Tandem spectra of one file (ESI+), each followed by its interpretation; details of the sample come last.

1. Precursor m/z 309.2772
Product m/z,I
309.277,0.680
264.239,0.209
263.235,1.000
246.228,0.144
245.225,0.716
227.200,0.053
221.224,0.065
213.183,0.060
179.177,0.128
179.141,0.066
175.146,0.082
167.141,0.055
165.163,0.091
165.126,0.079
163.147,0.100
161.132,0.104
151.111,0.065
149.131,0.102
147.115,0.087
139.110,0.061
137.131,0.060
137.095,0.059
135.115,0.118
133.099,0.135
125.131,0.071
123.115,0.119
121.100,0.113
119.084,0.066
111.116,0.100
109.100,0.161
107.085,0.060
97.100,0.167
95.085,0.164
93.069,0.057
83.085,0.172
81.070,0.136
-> Lipid FA 18:2 ethyl ester (C20H36O2, [M+H]+), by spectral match. Class: fatty acid ester. RT = 9.8 min.
Annotated peaks: 81.070 C6H9+; 83.085 C6H11+; 93.069 C7H9+; 95.085 C7H11+; 97.100 C7H13+; 107.085 C8H11+; 109.100 C8H13+; 111.116 C8H15+; 119.084 C9H11+; 121.100 C9H13+; 123.115 C9H15+; 125.131 C9H17+; 133.099 C10H13+; 135.115 C10H15+; 137.095 C9H13O+; 137.131 C10H17+; 139.110 C9H15O+; 147.115 C11H15+; 149.131 C11H17+; 161.132 C12H17+; 163.147 C12H19+; 165.126 C11H17O+; 165.163 C12H21+; 167.141 C11H19O+; 179.141 C12H19O+; 179.177 C13H23+; 213.183 C13H25O2+ loss of C7H12; 221.224 C16H29+ loss of C4H8O2; 245.225 C18H29+ loss of C2H8O2; 263.235 C18H31O+ loss of C2H6O; 309.277 C20H37O2+ precursor

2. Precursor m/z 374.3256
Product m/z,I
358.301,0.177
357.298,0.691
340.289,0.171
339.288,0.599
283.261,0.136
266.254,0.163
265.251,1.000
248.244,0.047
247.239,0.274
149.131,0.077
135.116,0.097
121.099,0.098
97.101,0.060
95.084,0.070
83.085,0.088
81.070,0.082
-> [M+NH4]+ of MG 18:1, C21H40O4. RT = 9.8 min.
Annotated peaks: 81.070 C6H9+; 83.085 C6H11+; 95.084 C7H11+; 97.101 C7H13+; 121.099 C9H13+; 135.116 C10H15+; 149.131 C11H17+; 247.239 C18H31+; 265.251 C18H33O+; 283.261 C18H35O2+ loss of C3H9NO2; 339.288 C21H39O3+ loss of H2O + NH3; 357.298 C21H41O4+ loss of NH3

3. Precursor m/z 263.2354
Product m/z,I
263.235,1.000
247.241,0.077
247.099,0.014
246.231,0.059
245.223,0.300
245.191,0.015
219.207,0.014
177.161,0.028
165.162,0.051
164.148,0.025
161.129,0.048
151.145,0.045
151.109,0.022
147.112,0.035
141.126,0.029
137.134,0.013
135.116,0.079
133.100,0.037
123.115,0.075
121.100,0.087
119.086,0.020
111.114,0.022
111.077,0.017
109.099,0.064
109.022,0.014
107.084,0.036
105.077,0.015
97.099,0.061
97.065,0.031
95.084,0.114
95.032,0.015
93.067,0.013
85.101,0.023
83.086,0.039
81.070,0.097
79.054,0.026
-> Composition C18H31O+; not identified further. Class: Fatty Acyls. Possibly formed in the source. RT = 9.8 min.
Annotated peaks: 79.054 C6H7+; 81.070 C6H9+; 83.086 C6H11+; 85.101 C6H13+; 95.084 C7H11+; 97.065 C6H9O+; 97.099 C7H13+; 107.084 C8H11+; 109.099 C8H13+; 119.086 C9H11+; 121.100 C9H13+; 123.115 C9H15+; 133.100 C10H13+; 135.116 C10H15+; 141.126 C9H17O+; 151.109 C10H15O+; 151.145 C11H19+; 165.162 C12H21+ loss of C6H10O; 177.161 C13H21+ loss of C5H10O; 219.207 C16H27+ loss of C2H4O; 245.223 C18H29+ loss of H2O; 263.235 C18H31O+ precursor

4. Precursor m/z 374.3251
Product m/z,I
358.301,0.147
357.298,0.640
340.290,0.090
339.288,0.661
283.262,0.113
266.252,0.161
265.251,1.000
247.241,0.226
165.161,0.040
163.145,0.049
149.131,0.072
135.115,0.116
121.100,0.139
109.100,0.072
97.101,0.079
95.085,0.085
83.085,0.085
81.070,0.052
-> [M+NH4]+ of MG 18:1, C21H40O4. RT = 9.8 min.
Annotated peaks: 81.070 C6H9+; 83.085 C6H11+; 95.085 C7H11+; 97.101 C7H13+; 109.100 C8H13+; 121.100 C9H13+; 135.115 C10H15+; 149.131 C11H17+; 163.145 C12H19+; 165.161 C12H21+; 247.241 C18H31+; 265.251 C18H33O+; 283.262 C18H35O2+ loss of C3H9NO2; 339.288 C21H39O3+ loss of H2O + NH3; 357.298 C21H41O4+ loss of NH3

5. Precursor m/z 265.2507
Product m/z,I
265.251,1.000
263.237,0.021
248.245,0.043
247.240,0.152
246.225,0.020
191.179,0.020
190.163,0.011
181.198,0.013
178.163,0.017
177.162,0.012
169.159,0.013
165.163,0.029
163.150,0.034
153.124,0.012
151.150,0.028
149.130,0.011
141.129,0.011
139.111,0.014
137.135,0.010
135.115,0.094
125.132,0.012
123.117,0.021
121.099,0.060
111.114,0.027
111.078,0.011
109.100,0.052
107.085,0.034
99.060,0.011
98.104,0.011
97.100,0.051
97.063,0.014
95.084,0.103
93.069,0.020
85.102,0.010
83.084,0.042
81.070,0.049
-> Composition C18H33O+; not identified further. Class: Fatty Acyls. Possibly formed in the source. RT = 9.8 min.
Annotated peaks: 81.070 C6H9+; 83.084 C6H11+; 93.069 C7H9+; 95.084 C7H11+; 97.063 C6H9O+; 97.100 C7H13+; 107.085 C8H11+; 109.100 C8H13+; 111.078 C7H11O+; 111.114 C8H15+; 121.099 C9H13+; 123.117 C9H15+; 125.132 C9H17+; 135.115 C10H15+; 139.111 C9H15O+; 149.130 C11H17+; 165.163 C12H21+; 177.162 C13H21+ loss of C5H12O; 191.179 C14H23+ loss of C4H10O; 247.240 C18H31+ loss of H2O; 265.251 C18H33O+ precursor

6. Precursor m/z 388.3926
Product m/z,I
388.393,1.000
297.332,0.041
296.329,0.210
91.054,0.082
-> N-Benzyldimethylstearyl ammonium, CCCCCCCCCCCCCCCCCC[N+](C)(C)Cc1ccccc1 or a close isomer (C27H50N, [M]+). Class: Benzene and substituted derivatives. RT = 9.9 min.
Annotated peaks: 91.054 C7H7+; 296.329 C20H42N+ loss of C7H8; 388.393 C27H50N+ precursor
Ranked candidates for C27H50N [M]+: 0.95 N-Benzyldimethylstearyl ammonium, CCCCCCCCCCCCCCCCCC[N+](C)(C)Cc1ccccc1; 0.05 not listed

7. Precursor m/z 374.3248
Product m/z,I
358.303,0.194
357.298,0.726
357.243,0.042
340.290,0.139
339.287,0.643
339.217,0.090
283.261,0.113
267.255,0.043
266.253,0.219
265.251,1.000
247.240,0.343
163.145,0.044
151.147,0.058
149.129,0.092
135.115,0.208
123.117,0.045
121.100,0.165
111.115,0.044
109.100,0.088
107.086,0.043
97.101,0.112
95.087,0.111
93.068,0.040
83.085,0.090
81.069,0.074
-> [M+NH4]+ of MG 18:1, C21H40O4. RT = 9.9 min.
Annotated peaks: 81.069 C6H9+; 83.085 C6H11+; 93.068 C7H9+; 97.101 C7H13+; 107.086 C8H11+; 109.100 C8H13+; 111.115 C8H15+; 121.100 C9H13+; 123.117 C9H15+; 135.115 C10H15+; 151.147 C11H19+; 247.240 C18H31+; 265.251 C18H33O+; 283.261 C18H35O2+ loss of C3H9NO2; 339.287 C21H39O3+ loss of H2O + NH3; 357.298 C21H41O4+ loss of NH3

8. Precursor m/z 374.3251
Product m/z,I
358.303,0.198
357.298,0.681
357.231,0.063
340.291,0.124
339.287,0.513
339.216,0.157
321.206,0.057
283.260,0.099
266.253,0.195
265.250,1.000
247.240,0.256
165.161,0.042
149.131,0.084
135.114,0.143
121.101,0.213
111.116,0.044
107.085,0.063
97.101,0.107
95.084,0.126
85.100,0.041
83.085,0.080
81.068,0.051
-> [M+NH4]+ of MG 18:1, C21H40O4. RT = 9.9 min.
Annotated peaks: 81.068 C6H9+; 83.085 C6H11+; 85.100 C6H13+; 95.084 C7H11+; 97.101 C7H13+; 107.085 C8H11+; 111.116 C8H15+; 121.101 C9H13+; 135.114 C10H15+; 149.131 C11H17+; 165.161 C12H21+; 247.240 C18H31+; 265.250 C18H33O+; 283.260 C18H35O2+ loss of C3H9NO2; 339.287 C21H39O3+ loss of H2O + NH3; 357.298 C21H41O4+ loss of NH3

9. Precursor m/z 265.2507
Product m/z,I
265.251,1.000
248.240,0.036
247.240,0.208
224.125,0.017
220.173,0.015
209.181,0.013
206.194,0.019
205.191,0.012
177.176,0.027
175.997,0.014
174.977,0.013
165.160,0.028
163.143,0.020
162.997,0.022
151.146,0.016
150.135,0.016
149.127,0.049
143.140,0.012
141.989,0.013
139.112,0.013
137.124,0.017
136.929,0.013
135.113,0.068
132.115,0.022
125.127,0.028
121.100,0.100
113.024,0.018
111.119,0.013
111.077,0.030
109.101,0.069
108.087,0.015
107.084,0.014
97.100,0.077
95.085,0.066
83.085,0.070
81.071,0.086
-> Composition C18H33O+; not identified further. Possibly formed in the source. RT = 9.9 min.
Annotated peaks: 81.071 C6H9+; 83.085 C6H11+; 95.085 C7H11+; 97.100 C7H13+; 107.084 C8H11+; 109.101 C8H13+; 121.100 C9H13+; 139.112 C9H15O+; 143.140 C9H19O+; 151.146 C11H19+; 205.191 C15H25+ loss of C3H8O; 247.240 C18H31+ loss of H2O; 265.251 C18H33O+ precursor

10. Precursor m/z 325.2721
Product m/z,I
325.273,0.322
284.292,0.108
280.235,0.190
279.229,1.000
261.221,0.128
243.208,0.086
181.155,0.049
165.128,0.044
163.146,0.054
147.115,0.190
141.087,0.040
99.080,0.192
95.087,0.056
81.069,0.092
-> Composition C20H37O3+; not identified further. Class: Fatty Acyls. RT = 10.1 min.
Annotated peaks: 81.069 C6H9+; 99.080 C6H11O+; 147.115 C11H15+; 163.146 C12H19+; 165.128 C11H17O+; 181.155 C12H21O+; 243.208 C18H27+ loss of C2H10O3; 261.221 C18H29O+ loss of C2H8O2; 279.229 C18H31O2+ loss of C2H6O; 325.273 C20H37O3+ precursor

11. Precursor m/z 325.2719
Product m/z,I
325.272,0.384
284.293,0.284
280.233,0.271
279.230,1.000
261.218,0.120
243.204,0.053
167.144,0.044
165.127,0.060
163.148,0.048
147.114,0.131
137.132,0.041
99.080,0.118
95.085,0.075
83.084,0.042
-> Composition C20H37O3+; not identified further. Class: Fatty Acyls. RT = 10.1 min.
Annotated peaks: 83.084 C6H11+; 95.085 C7H11+; 99.080 C6H11O+; 137.132 C10H17+; 147.114 C11H15+; 163.148 C12H19+; 165.127 C11H17O+; 261.218 C18H29O+ loss of C2H8O2; 279.230 C18H31O2+ loss of C2H6O; 325.272 C20H37O3+ precursor

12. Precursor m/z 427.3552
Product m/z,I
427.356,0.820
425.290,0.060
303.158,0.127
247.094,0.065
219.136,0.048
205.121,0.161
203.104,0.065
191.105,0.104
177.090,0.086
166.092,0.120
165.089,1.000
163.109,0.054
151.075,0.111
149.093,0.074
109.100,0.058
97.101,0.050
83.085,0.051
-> Composition C29H47O2+; not identified further. Class: Prenol lipids. RT = 10.1 min.
Annotated peaks: 83.085 C6H11+; 97.101 C7H13+; 109.100 C8H13+; 151.075 C9H11O2+; 163.109 C11H15O+; 165.089 C10H13O2+; 177.090 C11H13O2+; 191.105 C12H15O2+; 203.104 C13H15O2+; 205.121 C13H17O2+; 219.136 C14H19O2+; 427.356 C29H47O2+ precursor
Ranked candidates for C29H46O2 [M+H]+: 0.48 CC(C)=CCCC(C)=CCCC(C)CCCC1(C)CCc2c(C)c(O)c(C)c(C)c2O1; 0.52 not listed

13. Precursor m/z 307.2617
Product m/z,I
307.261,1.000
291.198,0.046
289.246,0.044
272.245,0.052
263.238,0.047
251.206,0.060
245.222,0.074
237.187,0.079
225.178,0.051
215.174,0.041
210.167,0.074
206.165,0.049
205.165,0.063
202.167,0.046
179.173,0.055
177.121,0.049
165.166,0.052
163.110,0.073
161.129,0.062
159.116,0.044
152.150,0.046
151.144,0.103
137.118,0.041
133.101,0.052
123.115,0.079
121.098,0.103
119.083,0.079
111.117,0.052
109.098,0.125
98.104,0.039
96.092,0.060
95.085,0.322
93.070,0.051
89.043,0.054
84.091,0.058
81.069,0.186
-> Composition C20H35O2+; not identified further. RT = 10.2 min.
Annotated peaks: 81.069 C6H9+; 93.070 C7H9+; 95.085 C7H11+; 111.117 C8H15+; 119.083 C9H11+; 121.098 C9H13+; 123.115 C9H15+; 133.101 C10H13+; 159.116 C12H15+; 163.110 C11H15O+; 245.222 C18H29+ loss of C2H6O2; 263.238 C18H31O+ loss of C2H4O; 307.261 C20H35O2+ precursor

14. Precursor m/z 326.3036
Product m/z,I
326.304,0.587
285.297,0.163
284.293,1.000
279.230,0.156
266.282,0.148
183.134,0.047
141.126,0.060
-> Composition C20H40NO2+; not identified further. RT = 10.2 min.
Annotated peaks: 141.126 C9H17O+; 266.282 C18H36N+ loss of C2H4O2; 284.293 C18H38NO+ loss of C2H2O; 326.304 C20H40NO2+ precursor

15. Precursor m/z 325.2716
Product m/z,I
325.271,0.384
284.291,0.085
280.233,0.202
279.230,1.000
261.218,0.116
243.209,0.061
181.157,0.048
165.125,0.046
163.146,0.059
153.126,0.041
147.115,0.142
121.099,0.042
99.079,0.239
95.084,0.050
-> Composition C20H37O3+; not identified further. Class: Fatty Acyls. RT = 10.2 min.
Annotated peaks: 95.084 C7H11+; 99.079 C6H11O+; 121.099 C9H13+; 147.115 C11H15+; 153.126 C10H17O+; 163.146 C12H19+; 165.125 C11H17O+; 181.157 C12H21O+; 243.209 C18H27+ loss of C2H10O3; 261.218 C18H29O+ loss of C2H8O2; 279.230 C18H31O2+ loss of C2H6O; 325.271 C20H37O3+ precursor

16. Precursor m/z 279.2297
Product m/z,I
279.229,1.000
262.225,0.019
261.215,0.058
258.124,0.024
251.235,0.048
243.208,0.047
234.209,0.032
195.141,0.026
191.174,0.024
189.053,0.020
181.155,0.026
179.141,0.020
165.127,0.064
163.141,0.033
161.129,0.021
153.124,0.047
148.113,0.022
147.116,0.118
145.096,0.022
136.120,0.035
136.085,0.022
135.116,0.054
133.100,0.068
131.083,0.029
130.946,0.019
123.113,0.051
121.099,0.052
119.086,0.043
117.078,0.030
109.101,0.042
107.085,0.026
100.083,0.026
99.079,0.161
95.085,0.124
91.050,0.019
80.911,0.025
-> Composition C18H31O2+; not identified further. Possibly formed in the source. RT = 10.3 min.
Annotated peaks: 95.085 C7H11+; 99.079 C6H11O+; 107.085 C8H11+; 109.101 C8H13+; 121.099 C9H13+; 131.083 C10H11+; 133.100 C10H13+; 135.116 C10H15+; 147.116 C11H15+; 165.127 C11H17O+; 179.141 C12H19O+; 181.155 C12H21O+ loss of C6H10O; 243.208 C18H27+ loss of 2 H2O; 251.235 C17H31O+ loss of CO; 279.229 C18H31O2+ precursor

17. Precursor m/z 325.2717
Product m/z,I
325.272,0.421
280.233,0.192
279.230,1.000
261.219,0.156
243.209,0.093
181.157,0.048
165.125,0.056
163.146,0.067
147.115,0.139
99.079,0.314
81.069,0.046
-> Composition C20H37O3+; not identified further. Class: Fatty Acyls. RT = 10.3 min.
Annotated peaks: 81.069 C6H9+; 99.079 C6H11O+; 147.115 C11H15+; 163.146 C12H19+; 165.125 C11H17O+; 181.157 C12H21O+; 243.209 C18H27+ loss of C2H10O3; 261.219 C18H29O+ loss of C2H8O2; 279.230 C18H31O2+ loss of C2H6O; 325.272 C20H37O3+ precursor

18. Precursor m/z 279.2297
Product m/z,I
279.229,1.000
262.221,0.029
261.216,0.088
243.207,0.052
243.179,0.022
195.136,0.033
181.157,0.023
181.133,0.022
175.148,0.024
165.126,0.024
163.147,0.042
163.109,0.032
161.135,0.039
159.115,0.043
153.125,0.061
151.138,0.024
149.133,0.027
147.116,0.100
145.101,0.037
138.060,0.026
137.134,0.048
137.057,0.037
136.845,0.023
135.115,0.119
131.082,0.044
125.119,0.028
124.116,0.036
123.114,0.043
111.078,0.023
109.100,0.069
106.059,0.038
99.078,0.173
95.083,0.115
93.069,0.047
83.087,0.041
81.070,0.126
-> Composition C18H31O2+; not identified further. Possibly formed in the source. RT = 10.3 min.
Annotated peaks: 81.070 C6H9+; 93.069 C7H9+; 95.083 C7H11+; 99.078 C6H11O+; 109.100 C8H13+; 111.078 C7H11O+; 123.114 C9H15+; 135.115 C10H15+; 137.057 C8H9O2+; 145.101 C11H13+; 147.116 C11H15+; 149.133 C11H17+; 153.125 C10H17O+; 163.109 C11H15O+; 163.147 C12H19+; 165.126 C11H17O+; 175.148 C13H19+; 181.157 C12H21O+ loss of C6H10O; 195.136 C12H19O2+ loss of C6H12; 243.207 C18H27+ loss of 2 H2O; 261.216 C18H29O+ loss of H2O; 279.229 C18H31O2+ precursor

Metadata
Sample origin: Mus musculus
Mass spectrometer: maXis
Preparation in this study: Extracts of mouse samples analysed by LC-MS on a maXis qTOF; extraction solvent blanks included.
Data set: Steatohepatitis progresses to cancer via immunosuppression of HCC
Keywords: HCC, NAFLD, NASH
